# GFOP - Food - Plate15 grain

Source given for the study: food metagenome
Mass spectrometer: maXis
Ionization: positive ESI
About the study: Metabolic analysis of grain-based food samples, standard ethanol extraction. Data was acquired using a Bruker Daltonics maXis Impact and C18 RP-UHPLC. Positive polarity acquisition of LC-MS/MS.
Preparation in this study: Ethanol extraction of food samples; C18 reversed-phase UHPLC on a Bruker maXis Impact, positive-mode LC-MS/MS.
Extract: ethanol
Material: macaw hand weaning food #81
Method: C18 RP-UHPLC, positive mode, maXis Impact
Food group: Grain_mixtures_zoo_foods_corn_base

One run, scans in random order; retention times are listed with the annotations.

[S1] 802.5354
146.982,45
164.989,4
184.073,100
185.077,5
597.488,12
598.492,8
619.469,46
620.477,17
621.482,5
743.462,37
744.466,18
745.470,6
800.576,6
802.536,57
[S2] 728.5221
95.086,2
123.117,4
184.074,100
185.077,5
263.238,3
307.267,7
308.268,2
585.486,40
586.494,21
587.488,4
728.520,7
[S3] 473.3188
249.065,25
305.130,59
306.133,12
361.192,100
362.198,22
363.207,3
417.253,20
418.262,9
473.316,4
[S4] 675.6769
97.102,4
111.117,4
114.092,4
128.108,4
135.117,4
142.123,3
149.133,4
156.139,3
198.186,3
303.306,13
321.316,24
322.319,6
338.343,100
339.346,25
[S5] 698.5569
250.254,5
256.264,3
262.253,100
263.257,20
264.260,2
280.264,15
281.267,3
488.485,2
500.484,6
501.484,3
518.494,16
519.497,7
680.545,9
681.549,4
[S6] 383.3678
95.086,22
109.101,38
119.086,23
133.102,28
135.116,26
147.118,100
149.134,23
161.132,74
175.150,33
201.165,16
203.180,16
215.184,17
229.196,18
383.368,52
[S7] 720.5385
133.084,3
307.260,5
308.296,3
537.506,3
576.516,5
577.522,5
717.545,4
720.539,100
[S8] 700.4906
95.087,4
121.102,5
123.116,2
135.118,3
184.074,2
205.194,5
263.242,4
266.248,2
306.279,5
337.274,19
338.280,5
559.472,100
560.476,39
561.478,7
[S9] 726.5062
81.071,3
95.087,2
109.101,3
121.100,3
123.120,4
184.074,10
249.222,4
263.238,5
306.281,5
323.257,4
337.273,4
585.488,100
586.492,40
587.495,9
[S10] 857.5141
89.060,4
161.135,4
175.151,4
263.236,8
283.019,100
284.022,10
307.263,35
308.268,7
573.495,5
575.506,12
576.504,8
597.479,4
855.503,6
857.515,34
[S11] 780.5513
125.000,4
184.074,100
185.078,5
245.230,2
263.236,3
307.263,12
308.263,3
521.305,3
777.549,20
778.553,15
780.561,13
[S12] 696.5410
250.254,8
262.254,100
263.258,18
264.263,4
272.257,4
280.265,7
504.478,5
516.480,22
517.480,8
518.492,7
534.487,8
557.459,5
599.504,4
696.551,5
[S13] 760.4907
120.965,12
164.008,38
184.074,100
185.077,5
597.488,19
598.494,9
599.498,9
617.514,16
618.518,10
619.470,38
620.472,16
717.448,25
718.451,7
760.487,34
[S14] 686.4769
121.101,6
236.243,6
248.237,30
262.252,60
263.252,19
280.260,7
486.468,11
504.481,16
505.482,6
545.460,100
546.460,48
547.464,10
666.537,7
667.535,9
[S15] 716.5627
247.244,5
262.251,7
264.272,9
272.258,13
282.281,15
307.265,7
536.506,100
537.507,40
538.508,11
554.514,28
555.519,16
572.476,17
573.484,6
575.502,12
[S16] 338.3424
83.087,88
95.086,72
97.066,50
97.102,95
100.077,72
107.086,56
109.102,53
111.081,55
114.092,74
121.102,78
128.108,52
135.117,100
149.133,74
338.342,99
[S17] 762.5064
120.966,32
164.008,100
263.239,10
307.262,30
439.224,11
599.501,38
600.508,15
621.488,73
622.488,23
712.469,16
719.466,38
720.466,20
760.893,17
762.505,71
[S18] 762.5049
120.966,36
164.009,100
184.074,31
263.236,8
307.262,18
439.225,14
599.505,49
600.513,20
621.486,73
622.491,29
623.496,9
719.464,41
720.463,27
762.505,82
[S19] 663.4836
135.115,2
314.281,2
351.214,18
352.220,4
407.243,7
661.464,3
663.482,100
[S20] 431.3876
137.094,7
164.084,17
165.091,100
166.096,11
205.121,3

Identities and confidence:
S1 (802.5354): The ion is C44H78NNaO8P+. Class: Glycerophospholipids. Retention time: 13.19 min.
Peak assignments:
- 146.982: C2H5NaO4P+
- 620.477: C35H68NNaO4P+
- 743.462: C41H69NaO8P+ loss of C3H9N
- 802.536: C44H78NNaO8P+ precursor
S2 (728.5221): Fragments are those of a phosphatidylcholine. Mass fits PC 32:3, C40H74NO8P, as [M+H]+. Retention time: 10.47 min.
Peak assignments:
- 184.074: C5H15NO4P+
- 728.520: C40H75NO8P+ precursor
S3 (473.3188): Likely formula C29H45O3P ([M+H]+, ion C29H46O3P+). Retention time: 9.79 min.
Peak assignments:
- 305.130: C17H22O3P+
- 361.192: C21H30O3P+
- 473.316: C29H46O3P+ precursor
Chance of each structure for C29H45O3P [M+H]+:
- CC(C)(C)c1ccc(OP(C)(=O)Oc2ccc(C(C)(C)C)cc2C(C)(C)C)c(C(C)(C)C)c1, p=0.25
- bis(2,4-ditert-butylphenyl) methyl phosphite, COP(Oc1ccc(C(C)(C)C)cc1C(C)(C)C)Oc1ccc(C(C)(C)C)cc1C(C)(C)C, p=0.14
- Cc1cc(C(C)(C)C)c(OP(O)Oc2ccc(C(C)(C)C)cc2C(C)(C)C)c(C(C)(C)C)c1, p=0.11
- not listed, p=0.50
S4 (675.6769): The ion is C44H87N2O2+. Class: Fatty Acyls. Retention time: 9.75 min.
Peak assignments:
- 135.117: C10H15+
- 149.133: C11H17+
- 303.306: C22H39+
- 321.316: C22H41O+
- 338.343: C22H44NO+
S5 (698.5569): Likely formula C40H75NO8 ([M+H]+, ion C40H76NO8+). Class: Sphingolipids. Retention time: 10.19 min.
Peak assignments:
- 250.254: C17H32N+
- 262.253: C18H32N+
- 280.264: C18H34NO+
- 500.484: C34H62NO+
- 518.494: C34H64NO2+
- 680.545: C40H74NO7+ loss of H2O
S6 (383.3678): The ion is C28H47+. Retention time: 11.28 min.
Peak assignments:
- 95.086: C7H11+
- 109.101: C8H13+
- 119.086: C9H11+
- 133.102: C10H13+
- 147.118: C11H15+
- 161.132: C12H17+
- 201.165: C15H21+
- 203.180: C15H23+
- 229.196: C17H25+
- 383.368: C28H47+ precursor
Chance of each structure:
- Campesterol, CC(C)C(C)CCC(C)C1CCC2C3CC=C4CC(O)CCC4(C)C3CCC12C as [M+H-H2O]+, p=0.30
- 6alpha-hydroxycampestanol, CC(C)C(C)CCC(C)C1CCC2C3CC(O)C4CC(O)CCC4(C)C3CCC12C as [M+H-2H2O]+, p=0.04
- not listed, p=0.66
S7 (720.5385): [M+Na]+ of HexCer 34:2;O2, C40H75NO8. Another ion of the same compound would help confirm this. Retention time: 10.20 min.
Peak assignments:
- 307.260: C18H36NaO2+
- 308.296: C20H38NO+
- 537.506: C38H65O+
- 577.522: C37H69O4+
- 720.539: C40H75NNaO8+ precursor
S8 (700.4906): PE 33:3, C38H70NO8P, [M+H]+; phosphatidylethanolamine by its class-specific fragments. Retention time: 10.30 min.
Peak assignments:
- 121.102: C9H13+
- 306.279: C20H36NO+
- 337.274: C21H37O3+
- 559.472: C36H63O4+
S9 (726.5062): The ion is C40H73NO8P+. Class: Glycerophospholipids. Retention time: 10.35 min.
Peak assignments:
- 184.074: C5H15NO4P+
- 263.238: C18H31O+
- 306.281: C20H36NO+
- 585.488: C38H65O4+
S10 (857.5141): Likely formula C43H79O13P ([M+Na]+, ion C43H79NaO13P+). Class: Glycerophospholipids. Retention time: 12.18 min.
Peak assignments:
- 89.060: C4H9O2+
- 283.019: C6H13NaO9P+
- 857.515: C43H79NaO13P+ precursor
S11 (780.5513): Fragments are those of a phosphatidylcholine. Mass fits PC 36:5, C44H78NO8P, as [M+H]+. Retention time: 11.17 min.
Peak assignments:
- 184.074: C5H15NO4P+
- 307.263: C20H35O2+
- 780.561: C44H79NO8P+ precursor
S12 (696.5410): Likely formula C40H73NO8 ([M+H]+, ion C40H74NO8+). Class: Sphingolipids. Retention time: 9.97 min.
Peak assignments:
- 250.254: C17H32N+
- 262.254: C18H32N+
- 280.265: C18H34NO+
- 504.478: C33H62NO2+
- 516.480: C34H62NO2+
- 517.480: C38H61+
- 518.492: C34H64NO2+
- 696.551: C40H74NO8+ precursor
S13 (760.4907): The ion is C41H72NNaO8P+. Class: Glycerophospholipids. Retention time: 10.14 min.
Peak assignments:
- 164.008: C2H8NNaO4P+
- 717.448: C39H67NaO8P+ loss of C2H5N
- 760.487: C41H72NNaO8P+ precursor
S14 (686.4769): Level 3: PE 32:3 | C37H68NO8P | [M+H]+. Retention time: 9.91 min.
Peak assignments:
- 121.101: C9H13+
- 248.237: C17H30N+
- 486.468: C33H60NO+
- 504.481: C33H62NO2+
- 545.460: C35H61O4+
S15 (716.5627): Likely formula C40H77NO9 ([M+H]+, ion C40H78NO9+). Class: Sphingolipids. Retention time: 10.17 min.
Peak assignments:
- 272.258: C16H34NO2+
- 282.281: C18H36NO+
- 307.265: C20H35O2+
- 536.506: C34H66NO3+
- 554.514: C34H68NO4+
- 575.502: C37H67O4+
S16 (338.3424): The ion is C22H44NO+. Class: Fatty Acyls. Retention time: 9.75 min.
Peak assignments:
- 95.086: C7H11+
- 97.066: C6H9O+
- 97.102: C7H13+
- 100.077: C5H10NO+
- 107.086: C8H11+
- 109.102: C8H13+
- 111.081: C7H11O+
- 114.092: C6H12NO+
- 121.102: C9H13+
- 128.108: C7H14NO+
- 135.117: C10H15+
- 149.133: C11H17+
- 338.342: C22H44NO+ precursor
S17 (762.5064): Likely formula C41H74NO8P ([M+Na]+, ion C41H74NNaO8P+). Class: Glycerophospholipids. Retention time: 11.88 min.
Peak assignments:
- 164.008: C2H8NNaO4P+
- 263.239: C18H31O+
- 307.262: C18H36NaO2+
- 599.501: C37H68NaO4+
- 719.466: C39H69NaO8P+ loss of C2H5N
- 762.505: C41H74NNaO8P+ precursor
S18 (762.5049): The ion is C41H74NNaO8P+. Retention time: 10.85 min.
Peak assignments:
- 164.009: C2H8NNaO4P+
- 263.236: C16H32NaO+
- 307.262: C18H36NaO2+
- 621.486: C39H66NaO4+
- 719.464: C39H69NaO8P+ loss of C2H5N
- 720.463: C38H68NNaO8P+ loss of C3H6
- 762.505: C41H74NNaO8P+ precursor
S19 (663.4836): Likely formula C37H68O8 ([M+Na]+, ion C37H68NaO8+). Retention time: 9.31 min.
Peak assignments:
- 351.214: C18H32NaO5+
- 407.243: C21H36NaO6+
- 663.482: C37H68NaO8+ precursor
S20 (431.3876): alpha-Tocopherol, Cc1c(C)c2c(c(C)c1O)CCC(C)(CCCC(C)CCCC(C)CCCC(C)C)O2 or a close isomer (C29H50O2, [M+H]+). Class: Prenol lipids. Retention time: 13.67 min.
Peak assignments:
- 164.084: C10H12O2+•
- 165.091: C10H13O2+
Chance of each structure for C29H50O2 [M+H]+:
- alpha-Tocopherol, Cc1c(C)c2c(c(C)c1O)CCC(C)(CCCC(C)CCCC(C)CCCC(C)C)O2, p=0.10
- not listed, p=0.90
